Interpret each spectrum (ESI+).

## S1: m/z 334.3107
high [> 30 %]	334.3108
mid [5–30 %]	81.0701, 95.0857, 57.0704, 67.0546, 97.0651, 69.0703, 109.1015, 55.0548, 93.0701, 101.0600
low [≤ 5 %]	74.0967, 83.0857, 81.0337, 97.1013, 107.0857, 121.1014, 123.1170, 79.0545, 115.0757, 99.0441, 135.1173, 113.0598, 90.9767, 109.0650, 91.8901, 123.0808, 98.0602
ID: Ion formula C22H40NO+; adduct and structure open. Class: Fatty Acyls. Confidence 1.00. Observed at 7.0 min.
Peak formulas, by exact mass: m/z 55.0548 C4H7+ | m/z 57.0704 C4H9+ | m/z 67.0546 C5H7+ | m/z 69.0703 C5H9+ | m/z 74.0967 C4H12N+ | m/z 79.0545 C6H7+ | m/z 81.0337 C5H5O+ | m/z 81.0701 C6H9+ | m/z 83.0857 C6H11+ | m/z 93.0701 C7H9+ | m/z 95.0857 C7H11+ | m/z 97.0651 C6H9O+ | m/z 97.1013 C7H13+ | m/z 98.0602 C5H8NO+ | m/z 107.0857 C8H11+ | m/z 109.0650 C7H9O+ | m/z 109.1015 C8H13+ | m/z 121.1014 C9H13+ | m/z 123.0808 C8H11O+ | m/z 123.1170 C9H15+ | m/z 135.1173 C10H15+ loss of C12H25NO | m/z 334.3108 precursor

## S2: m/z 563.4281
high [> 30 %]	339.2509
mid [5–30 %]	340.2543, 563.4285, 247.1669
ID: Unassigned. Observed at 7.0 min.

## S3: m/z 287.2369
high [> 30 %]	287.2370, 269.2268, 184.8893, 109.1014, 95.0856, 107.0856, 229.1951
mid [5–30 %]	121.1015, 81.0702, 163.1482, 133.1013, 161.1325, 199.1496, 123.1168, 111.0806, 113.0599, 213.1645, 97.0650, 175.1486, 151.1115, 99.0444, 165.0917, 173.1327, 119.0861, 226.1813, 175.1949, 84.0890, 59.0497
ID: Ion formula C20H31O+; adduct and structure open. Confidence 1.00. Observed at 6.7 min.
Candidates for C20H32O2 [M+H-H2O]+, with the chance of each: mestanolone, CC12CCC(=O)CC1CCC1C2CCC2(C)C1CCC2(C)O: 0.15 | something else: 0.85
Peak formulas, by exact mass: m/z 59.0497 C3H7O+ | m/z 81.0702 C6H9+ | m/z 95.0856 C7H11+ loss of C13H20O | m/z 97.0650 C6H9O+ loss of C14H22 | m/z 107.0856 C8H11+ loss of C12H20O | m/z 109.1014 C8H13+ loss of C12H18O | m/z 111.0806 C7H11O+ loss of C13H20 | m/z 119.0861 C9H11+ loss of C11H20O | m/z 121.1015 C9H13+ loss of C11H18O | m/z 123.1168 C9H15+ loss of C11H16O | m/z 133.1013 C10H13+ loss of C10H18O | m/z 151.1115 C10H15O+ loss of C10H16 | m/z 161.1325 C12H17+ loss of C8H14O | m/z 163.1482 C12H19+ loss of C8H12O | m/z 173.1327 C13H17+ loss of C7H14O | m/z 175.1486 C13H19+ loss of C7H12O | m/z 213.1645 C16H21+ loss of C4H10O | m/z 229.1951 C17H25+ loss of C3H6O | m/z 269.2268 C20H29+ loss of H2O | m/z 287.2370 precursor

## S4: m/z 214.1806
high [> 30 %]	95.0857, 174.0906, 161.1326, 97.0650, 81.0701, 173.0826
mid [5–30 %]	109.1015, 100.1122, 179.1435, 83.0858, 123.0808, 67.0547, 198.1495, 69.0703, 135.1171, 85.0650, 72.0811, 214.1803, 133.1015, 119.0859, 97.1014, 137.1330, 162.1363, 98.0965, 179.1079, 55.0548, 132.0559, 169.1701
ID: Ion formula C12H24NO2+; adduct and structure open. Confidence 0.93. Observed at 7.1 min.
Peak formulas, by exact mass: m/z 55.0548 C4H7+ loss of C8H17NO2 | m/z 67.0547 C5H7+ loss of C7H17NO2 | m/z 69.0703 C5H9+ loss of C7H15NO2 | m/z 81.0701 C6H9+ loss of C6H15NO2 | m/z 83.0858 C6H11+ loss of C6H13NO2 | m/z 85.0650 C5H9O+ loss of C7H15NO | m/z 95.0857 C7H11+ loss of C5H13NO2 | m/z 97.0650 C6H9O+ loss of C6H15NO | m/z 97.1014 C7H13+ loss of C5H11NO2 | m/z 109.1015 C8H13+ loss of C4H11NO2 | m/z 119.0859 C9H11+ loss of C3H13NO2 | m/z 133.1015 C10H13+ loss of C2H11NO2 | m/z 135.1171 C10H15+ loss of C2H9NO2 | m/z 137.1330 C10H17+ loss of C2H7NO2 | m/z 161.1326 C12H17+ loss of 2 H2O + NH3 | m/z 179.1435 C12H19O+ loss of H2O + NH3 | m/z 198.1495 C11H20NO2+ loss of CH4 | m/z 214.1803 precursor

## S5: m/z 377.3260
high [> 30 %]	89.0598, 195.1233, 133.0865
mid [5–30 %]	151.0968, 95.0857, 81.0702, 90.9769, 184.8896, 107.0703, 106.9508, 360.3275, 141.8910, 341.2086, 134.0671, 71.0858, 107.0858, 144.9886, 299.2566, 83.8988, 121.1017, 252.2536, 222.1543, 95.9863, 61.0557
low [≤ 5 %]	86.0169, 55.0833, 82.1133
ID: Likely formula C21H44O5 ([M+H]+, ion C21H45O5+). Class: Organooxygen compounds. Confidence 0.94. Observed at 6.3 min.
Candidates for C21H44O5 [M+H]+, with the chance of each: 2-[2-[2-(2-tridecoxyethoxy)ethoxy]ethoxy]ethanol, CCCCCCCCCCCCCOCCOCCOCCOCCO: 0.46 | 2-[2-[2-[2-(11-methyldodecoxy)ethoxy]ethoxy]ethoxy]ethanol, CC(C)CCCCCCCCCCOCCOCCOCCOCCO: 0.03 | something else: 0.51
Peak formulas, by exact mass: m/z 71.0858 C5H11+ | m/z 81.0702 C6H9+ | m/z 95.0857 C7H11+ | m/z 107.0703 C4H11O3+ | m/z 107.0858 C8H11+ | m/z 121.1017 C9H13+ | m/z 151.0968 C6H15O4+ | m/z 195.1233 C8H19O5+ loss of C13H26

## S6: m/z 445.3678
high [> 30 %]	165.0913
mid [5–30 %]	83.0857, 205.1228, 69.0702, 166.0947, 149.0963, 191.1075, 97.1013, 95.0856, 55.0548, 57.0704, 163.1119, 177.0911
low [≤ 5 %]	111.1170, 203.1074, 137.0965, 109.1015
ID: Ion formula C29H49O3+; adduct and structure open. Class: Prenol lipids. Confidence 1.00. Observed at 6.9 min.
Peak formulas, by exact mass: m/z 55.0548 C4H7+ | m/z 57.0704 C4H9+ | m/z 69.0702 C5H9+ | m/z 83.0857 C6H11+ | m/z 95.0856 C7H11+ | m/z 97.1013 C7H13+ | m/z 109.1015 C8H13+ | m/z 111.1170 C8H15+ | m/z 137.0965 C9H13O+ | m/z 149.0963 C10H13O+ | m/z 163.1119 C11H15O+ | m/z 165.0913 C10H13O2+ | m/z 177.0911 C11H13O2+ | m/z 191.1075 C12H15O2+ | m/z 203.1074 C13H15O2+ | m/z 205.1228 C13H17O2+

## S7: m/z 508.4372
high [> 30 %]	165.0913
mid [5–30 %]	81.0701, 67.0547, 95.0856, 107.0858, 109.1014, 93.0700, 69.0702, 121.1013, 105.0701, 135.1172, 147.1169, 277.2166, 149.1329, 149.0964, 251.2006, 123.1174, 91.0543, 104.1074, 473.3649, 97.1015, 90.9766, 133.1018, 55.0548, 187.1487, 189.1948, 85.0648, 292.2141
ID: Ion formula probably C31H58NO4+. Confidence 0.53. Observed at 6.2 min.
Peak formulas, by exact mass: m/z 55.0548 C4H7+ | m/z 67.0547 C5H7+ | m/z 69.0702 C5H9+ | m/z 81.0701 C6H9+ | m/z 85.0648 C5H9O+ | m/z 91.0543 C7H7+ | m/z 93.0700 C7H9+ | m/z 95.0856 C7H11+ | m/z 97.1015 C7H13+ | m/z 104.1074 C5H14NO+ | m/z 105.0701 C8H9+ | m/z 107.0858 C8H11+ | m/z 109.1014 C8H13+ | m/z 121.1013 C9H13+ | m/z 123.1174 C9H15+ | m/z 133.1018 C10H13+ | m/z 135.1172 C10H15+ | m/z 147.1169 C11H15+ | m/z 149.0964 C10H13O+ | m/z 149.1329 C11H17+ | m/z 165.0913 C10H13O2+ | m/z 187.1487 C14H19+ | m/z 251.2006 C16H27O2+ | m/z 277.2166 C18H29O2+

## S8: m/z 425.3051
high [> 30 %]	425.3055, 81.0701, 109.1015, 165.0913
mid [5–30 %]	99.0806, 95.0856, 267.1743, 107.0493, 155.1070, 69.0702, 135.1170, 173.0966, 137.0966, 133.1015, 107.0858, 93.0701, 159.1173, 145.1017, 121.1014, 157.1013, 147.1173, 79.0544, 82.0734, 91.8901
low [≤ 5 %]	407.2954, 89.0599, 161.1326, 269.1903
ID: Ion formula C28H41O3+; adduct and structure open. Class: Steroids and steroid derivatives. Confidence 1.00. Observed at 6.6 min.
Peak formulas, by exact mass: m/z 69.0702 C5H9+ | m/z 79.0544 C6H7+ | m/z 81.0701 C6H9+ | m/z 93.0701 C7H9+ | m/z 95.0856 C7H11+ | m/z 99.0806 C6H11O+ | m/z 107.0493 C7H7O+ | m/z 107.0858 C8H11+ | m/z 109.1015 C8H13+ | m/z 121.1014 C9H13+ | m/z 133.1015 C10H13+ | m/z 135.1170 C10H15+ | m/z 137.0966 C9H13O+ | m/z 145.1017 C11H13+ | m/z 147.1173 C11H15+ | m/z 155.1070 C9H15O2+ | m/z 157.1013 C12H13+ | m/z 159.1173 C12H15+ | m/z 161.1326 C12H17+ | m/z 165.0913 C10H13O2+ | m/z 173.0966 C12H13O+ | m/z 267.1743 C19H23O+ loss of C9H18O2 | m/z 269.1903 C19H25O+ loss of C9H16O2 | m/z 407.2954 C28H39O2+ loss of H2O | m/z 425.3055 precursor

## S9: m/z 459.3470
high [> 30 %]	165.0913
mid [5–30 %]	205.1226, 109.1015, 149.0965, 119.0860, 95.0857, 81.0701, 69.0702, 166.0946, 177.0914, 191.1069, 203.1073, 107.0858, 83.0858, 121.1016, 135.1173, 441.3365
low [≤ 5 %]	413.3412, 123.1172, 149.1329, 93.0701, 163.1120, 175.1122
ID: Ion formula C29H47O4+; adduct and structure open. Class: Prenol lipids. Confidence 1.00. Observed at 6.6 min.
Peak formulas, by exact mass: m/z 69.0702 C5H9+ | m/z 81.0701 C6H9+ | m/z 83.0858 C6H11+ | m/z 93.0701 C7H9+ | m/z 95.0857 C7H11+ | m/z 107.0858 C8H11+ | m/z 109.1015 C8H13+ | m/z 119.0860 C9H11+ | m/z 121.1016 C9H13+ | m/z 123.1172 C9H15+ | m/z 135.1173 C10H15+ | m/z 149.0965 C10H13O+ | m/z 149.1329 C11H17+ | m/z 163.1120 C11H15O+ | m/z 165.0913 C10H13O2+ | m/z 175.1122 C12H15O+ | m/z 177.0914 C11H13O2+ | m/z 191.1069 C12H15O2+ | m/z 203.1073 C13H15O2+ | m/z 205.1226 C13H17O2+ | m/z 413.3412 C28H45O2+ loss of CH2O2 | m/z 441.3365 C29H45O3+ loss of H2O

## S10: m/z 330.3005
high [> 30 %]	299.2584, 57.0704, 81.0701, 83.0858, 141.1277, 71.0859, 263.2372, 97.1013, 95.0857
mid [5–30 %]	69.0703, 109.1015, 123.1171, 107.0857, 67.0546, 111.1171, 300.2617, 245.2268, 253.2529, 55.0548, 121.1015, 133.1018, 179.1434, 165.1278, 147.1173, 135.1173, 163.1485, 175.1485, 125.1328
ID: Ion formula C19H40NO3+; adduct and structure open. Confidence 1.00. Observed at 6.8 min.
Peak formulas, by exact mass: m/z 55.0548 C4H7+ | m/z 57.0704 C4H9+ | m/z 67.0546 C5H7+ | m/z 69.0703 C5H9+ | m/z 71.0859 C5H11+ | m/z 81.0701 C6H9+ | m/z 83.0858 C6H11+ | m/z 95.0857 C7H11+ | m/z 97.1013 C7H13+ | m/z 107.0857 C8H11+ | m/z 109.1015 C8H13+ | m/z 111.1171 C8H15+ | m/z 121.1015 C9H13+ | m/z 123.1171 C9H15+ | m/z 125.1328 C9H17+ | m/z 133.1018 C10H13+ loss of C9H27NO3 | m/z 135.1173 C10H15+ loss of C9H25NO3 | m/z 141.1277 C9H17O+ loss of C10H23NO2 | m/z 147.1173 C11H15+ loss of C8H25NO3 | m/z 163.1485 C12H19+ loss of C7H21NO3 | m/z 165.1278 C11H17O+ loss of C8H23NO2 | m/z 175.1485 C13H19+ loss of C6H21NO3 | m/z 179.1434 C12H19O+ loss of C7H21NO2 | m/z 245.2268 C18H29+ loss of CH11NO3 | m/z 253.2529 C17H33O+ loss of C2H7NO2 | m/z 263.2372 C18H31O+ loss of CH9NO2 | m/z 299.2584 C18H35O3+ loss of CH5N

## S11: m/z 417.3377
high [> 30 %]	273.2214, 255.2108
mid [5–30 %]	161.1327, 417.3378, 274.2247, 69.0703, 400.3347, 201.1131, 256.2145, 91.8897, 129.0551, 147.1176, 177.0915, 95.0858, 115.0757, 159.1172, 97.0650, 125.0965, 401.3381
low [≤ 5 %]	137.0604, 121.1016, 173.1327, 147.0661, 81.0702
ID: Formula C27H44O3, ion [M+H]+. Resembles Tigogenin (CC1CCC2(OC1)OC1CC3C4CCC5CC(O)CCC5(C)C4CCC3(C)C1C2C) but not peak for peak; possibly an isomer. Belongs to Lipids and lipid-like molecules / Prenol lipids. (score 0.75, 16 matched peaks). Observed at 6.9 min.
Peak formulas, by exact mass: m/z 69.0703 C5H9+ | m/z 81.0702 C6H9+ | m/z 95.0858 C7H11+ | m/z 97.0650 C6H9O+ | m/z 115.0757 C6H11O2+ | m/z 121.1016 C9H13+ | m/z 125.0965 C8H13O+ | m/z 147.1176 C11H15+ | m/z 159.1172 C12H15+ | m/z 161.1327 C12H17+ | m/z 173.1327 C13H17+ | m/z 255.2108 C19H27+ loss of C8H18O3 | m/z 273.2214 C19H29O+ loss of C8H16O2 | m/z 417.3378 precursor

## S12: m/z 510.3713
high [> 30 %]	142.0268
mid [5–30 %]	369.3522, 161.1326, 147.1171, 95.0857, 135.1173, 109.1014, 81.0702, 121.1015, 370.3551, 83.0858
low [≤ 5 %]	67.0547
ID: [M+H]+ of C29H52NO4P; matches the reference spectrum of C1CC(OP(=O)(O)OCCN)CC2=CCC3C(CCC4(C)C(C(C)CCCC(C)C)CCC34)C12C. Observed at 6.3 min.
Peak formulas, by exact mass: m/z 67.0547 C5H7+ | m/z 81.0702 C6H9+ | m/z 83.0858 C6H11+ | m/z 95.0857 C7H11+ | m/z 109.1014 C8H13+ | m/z 121.1015 C9H13+ | m/z 135.1173 C10H15+ | m/z 142.0268 C2H9NO4P+ | m/z 147.1171 C11H15+ | m/z 161.1326 C12H17+ | m/z 369.3522 C27H45+ from *C1CCC2(C)C(=CCC3C2CCC2(C)C(C(C)CCCC(C)C)CCC32)C1

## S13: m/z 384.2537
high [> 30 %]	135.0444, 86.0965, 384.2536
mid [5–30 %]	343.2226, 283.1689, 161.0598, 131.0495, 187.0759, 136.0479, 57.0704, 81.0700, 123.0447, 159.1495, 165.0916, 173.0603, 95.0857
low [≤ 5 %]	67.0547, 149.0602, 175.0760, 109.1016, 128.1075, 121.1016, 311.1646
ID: Neutral formula C24H33NO3 ([M+H]+); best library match guineensine, SMILES CC(C)CNC(=O)C=CC=CCCCCCCC=Cc1ccc2c(c1)OCO2. The spectrum does not place double bonds or branches. (Organoheterocyclic compounds > Benzodioxoles). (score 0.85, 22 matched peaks). Observed at 6.2 min.
Peak formulas, by exact mass: m/z 57.0704 C4H9+ | m/z 67.0547 C5H7+ | m/z 81.0700 C6H9+ | m/z 86.0965 C5H12N+ | m/z 95.0857 C7H11+ | m/z 109.1016 C8H13+ | m/z 123.0447 C7H7O2+ | m/z 128.1075 C7H14NO+ | m/z 131.0495 C9H7O+ | m/z 135.0444 C8H7O2+ | m/z 149.0602 C9H9O2+ | m/z 161.0598 C10H9O2+ | m/z 173.0603 C11H9O2+ | m/z 175.0760 C11H11O2+ | m/z 187.0759 C12H11O2+ loss of C12H23NO | m/z 283.1689 C19H23O2+ loss of C5H11NO | m/z 311.1646 C20H23O3+ loss of C4H11N | m/z 384.2536 precursor

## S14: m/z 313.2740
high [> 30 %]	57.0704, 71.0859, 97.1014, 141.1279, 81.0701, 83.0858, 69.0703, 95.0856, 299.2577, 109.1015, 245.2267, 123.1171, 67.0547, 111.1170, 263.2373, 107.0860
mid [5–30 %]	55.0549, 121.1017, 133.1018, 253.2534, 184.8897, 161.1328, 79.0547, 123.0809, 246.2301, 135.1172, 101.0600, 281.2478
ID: Ion formula C19H37O3+; adduct and structure open. Class: Fatty Acyls. Confidence 1.00. Observed at 6.8 min.
Peak formulas, by exact mass: m/z 55.0549 C4H7+ | m/z 57.0704 C4H9+ | m/z 67.0547 C5H7+ | m/z 69.0703 C5H9+ | m/z 71.0859 C5H11+ | m/z 79.0547 C6H7+ | m/z 81.0701 C6H9+ | m/z 83.0858 C6H11+ | m/z 95.0856 C7H11+ | m/z 97.1014 C7H13+ | m/z 101.0600 C5H9O2+ | m/z 107.0860 C8H11+ | m/z 109.1015 C8H13+ | m/z 111.1170 C8H15+ | m/z 121.1017 C9H13+ loss of C10H24O3 | m/z 123.0809 C8H11O+ loss of C11H26O2 | m/z 123.1171 C9H15+ loss of C10H22O3 | m/z 133.1018 C10H13+ loss of C9H24O3 | m/z 135.1172 C10H15+ loss of C9H22O3 | m/z 141.1279 C9H17O+ loss of C10H20O2 | m/z 161.1328 C12H17+ loss of C7H20O3 | m/z 245.2267 C18H29+ loss of CH8O3 | m/z 253.2534 C17H33O+ loss of C2H4O2 | m/z 263.2373 C18H31O+ loss of CH6O2 | m/z 281.2478 C18H33O2+ loss of CH4O | m/z 299.2577 C18H35O3+ loss of CH2

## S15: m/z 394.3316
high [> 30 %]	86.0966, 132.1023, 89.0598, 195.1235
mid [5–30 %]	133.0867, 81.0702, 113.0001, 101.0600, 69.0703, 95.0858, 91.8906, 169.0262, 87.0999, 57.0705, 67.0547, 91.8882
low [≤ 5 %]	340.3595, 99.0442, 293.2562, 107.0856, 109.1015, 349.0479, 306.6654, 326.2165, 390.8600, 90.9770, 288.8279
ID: Likely formula C24H43NO3 ([M+H]+, ion C24H44NO3+). Class: Carboxylic acids and derivatives. Confidence 0.93. Observed at 6.7 min.
Peak formulas, by exact mass: m/z 57.0705 C4H9+ | m/z 67.0547 C5H7+ | m/z 69.0703 C5H9+ | m/z 81.0702 C6H9+ | m/z 86.0966 C5H12N+ | m/z 95.0858 C7H11+ | m/z 99.0442 C5H7O2+ | m/z 101.0600 C5H9O2+ | m/z 107.0856 C8H11+ | m/z 109.1015 C8H13+ | m/z 132.1023 C6H14NO2+

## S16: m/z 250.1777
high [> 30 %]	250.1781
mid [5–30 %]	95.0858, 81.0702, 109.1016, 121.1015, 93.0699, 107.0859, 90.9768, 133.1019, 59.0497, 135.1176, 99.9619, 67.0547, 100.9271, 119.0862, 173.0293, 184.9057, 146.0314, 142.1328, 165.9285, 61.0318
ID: Ion formula C13H25NNaO2+; adduct and structure open. Another ion of the same compound would help confirm this. Confidence 0.98. Observed at 6.2 min.
Peak formulas, by exact mass: m/z 59.0497 C3H7O+ loss of C10H18NNaO | m/z 67.0547 C5H7+ loss of C8H18NNaO2 | m/z 81.0702 C6H9+ loss of C7H16NNaO2 | m/z 93.0699 C7H9+ loss of C6H16NNaO2 | m/z 95.0858 C7H11+ loss of C6H14NNaO2 | m/z 107.0859 C8H11+ loss of C5H14NNaO2 | m/z 109.1016 C8H13+ loss of C5H12NNaO2 | m/z 119.0862 C9H11+ loss of C4H14NNaO2 | m/z 121.1015 C9H13+ loss of C4H12NNaO2 | m/z 133.1019 C10H13+ loss of C3H12NNaO2 | m/z 135.1176 C10H15+ loss of C3H10NNaO2 | m/z 250.1781 precursor

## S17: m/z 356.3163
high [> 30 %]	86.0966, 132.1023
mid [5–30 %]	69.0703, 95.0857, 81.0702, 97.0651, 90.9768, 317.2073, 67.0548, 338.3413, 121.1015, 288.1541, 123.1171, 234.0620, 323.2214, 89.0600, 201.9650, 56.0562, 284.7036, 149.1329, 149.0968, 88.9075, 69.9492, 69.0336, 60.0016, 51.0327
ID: Likely formula C21H41NO3 ([M+H]+, ion C21H42NO3+). Class: Carboxylic acids and derivatives. Confidence 0.83. Observed at 6.5 min.
Candidates for C21H41NO3 [M+H]+, with the chance of each: 3-methyl-2-(pentadecanoylamino)pentanoic acid, CCCCCCCCCCCCCCC(=O)NC(C(=O)O)C(C)CC: 0.13 | 4-methyl-2-(pentadecanoylamino)pentanoic acid, CCCCCCCCCCCCCCC(=O)NC(CC(C)C)C(=O)O (in silico): 0.03 | something else: 0.84
Peak formulas, by exact mass: m/z 67.0548 C5H7+ | m/z 69.0336 C4H5O+ | m/z 69.0703 C5H9+ | m/z 81.0702 C6H9+ | m/z 86.0966 C5H12N+ | m/z 95.0857 C7H11+ | m/z 97.0651 C6H9O+ | m/z 121.1015 C9H13+ | m/z 123.1171 C9H15+ | m/z 132.1023 C6H14NO2+ | m/z 149.0968 C10H13O+ | m/z 149.1329 C11H17+

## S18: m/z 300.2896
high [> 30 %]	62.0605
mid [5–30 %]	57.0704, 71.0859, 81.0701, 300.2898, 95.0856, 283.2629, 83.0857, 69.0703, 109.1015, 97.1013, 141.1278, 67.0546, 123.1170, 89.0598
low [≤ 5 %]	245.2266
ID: Lipid: NAE 16:0 (C18H37NO2, [M+H]+). Observed at 6.2 min.
Peak formulas, by exact mass: m/z 57.0704 C4H9+ | m/z 62.0605 C2H8NO+ | m/z 67.0546 C5H7+ | m/z 69.0703 C5H9+ | m/z 71.0859 C5H11+ | m/z 81.0701 C6H9+ | m/z 83.0857 C6H11+ | m/z 95.0856 C7H11+ | m/z 97.1013 C7H13+ | m/z 109.1015 C8H13+ loss of C10H25NO2 | m/z 123.1170 C9H15+ loss of C9H23NO2 | m/z 141.1278 C9H17O+ loss of C9H21NO | m/z 283.2629 C18H35O2+ loss of NH3 | m/z 300.2898 precursor

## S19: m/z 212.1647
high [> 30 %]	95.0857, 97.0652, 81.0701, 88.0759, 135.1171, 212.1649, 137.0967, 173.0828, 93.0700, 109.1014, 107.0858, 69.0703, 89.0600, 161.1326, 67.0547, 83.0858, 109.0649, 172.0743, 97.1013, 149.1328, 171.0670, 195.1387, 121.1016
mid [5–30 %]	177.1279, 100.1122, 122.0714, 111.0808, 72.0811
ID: Ion formula C12H22NO2+; adduct and structure open. Confidence 0.99. Observed at 7.2 min.
Peak formulas, by exact mass: m/z 67.0547 C5H7+ loss of C7H15NO2 | m/z 69.0703 C5H9+ loss of C7H13NO2 | m/z 72.0811 C4H10N+ loss of C8H12O2 | m/z 81.0701 C6H9+ loss of C6H13NO2 | m/z 83.0858 C6H11+ loss of C6H11NO2 | m/z 88.0759 C4H10NO+ loss of C8H12O | m/z 93.0700 C7H9+ loss of C5H13NO2 | m/z 95.0857 C7H11+ loss of C5H11NO2 | m/z 97.0652 C6H9O+ loss of C6H13NO | m/z 97.1013 C7H13+ loss of C5H9NO2 | m/z 100.1122 C6H14N+ loss of C6H8O2 | m/z 107.0858 C8H11+ loss of C4H11NO2 | m/z 109.0649 C7H9O+ loss of C5H13NO | m/z 109.1014 C8H13+ loss of C4H9NO2 | m/z 111.0808 C7H11O+ loss of C5H11NO | m/z 121.1016 C9H13+ loss of C3H9NO2 | m/z 135.1171 C10H15+ loss of C2H7NO2 | m/z 137.0967 C9H13O+ loss of C3H9NO | m/z 149.1328 C11H17+ loss of CH5NO2 | m/z 177.1279 C12H17O+ loss of H2O + NH3 | m/z 195.1387 C12H19O2+ loss of NH3 | m/z 212.1649 precursor

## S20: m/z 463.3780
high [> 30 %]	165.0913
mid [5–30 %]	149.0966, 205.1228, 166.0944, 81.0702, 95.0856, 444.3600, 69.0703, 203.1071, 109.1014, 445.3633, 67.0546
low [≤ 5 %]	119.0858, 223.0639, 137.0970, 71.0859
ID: Likely formula C29H50O4 ([M+H]+, ion C29H51O4+). Class: Prenol lipids. Confidence 0.91. Observed at 6.4 min.
Candidates for C29H50O4 [M+H]+, with the chance of each: Cc1c(C)c2c(c(C)c1O)CCC(C)(CCCC(C)CCCC(C)(O)CCCC(C)(C)O)O2: 0.18 | Cc1c(C)c2c(c(C)c1O)CCC(C)(CCCC(C)CC(O)CC(C)CCCC(C)(C)O)O2: 0.05 | CC1=C(C)C(=O)C(CCC(C)(O)CCCC(C)CCCC(C)CCCC(C)CO)=C(C)C1=O: 0.05 | something else: 0.72
Peak formulas, by exact mass: m/z 67.0546 C5H7+ | m/z 69.0703 C5H9+ | m/z 71.0859 C5H11+ | m/z 81.0702 C6H9+ | m/z 95.0856 C7H11+ | m/z 109.1014 C8H13+ | m/z 119.0858 C9H11+ | m/z 137.0970 C9H13O+ | m/z 149.0966 C10H13O+ | m/z 165.0913 C10H13O2+ | m/z 203.1071 C13H15O2+ | m/z 205.1228 C13H17O2+

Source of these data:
Organism or sample type: Homo sapiens
MS platform: Q Exactive
Preparation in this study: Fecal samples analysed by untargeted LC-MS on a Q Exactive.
Material: feces
Clinical group: inflammatory bowel disease
Title: IBD Stool Samples Metabolomics
Keywords: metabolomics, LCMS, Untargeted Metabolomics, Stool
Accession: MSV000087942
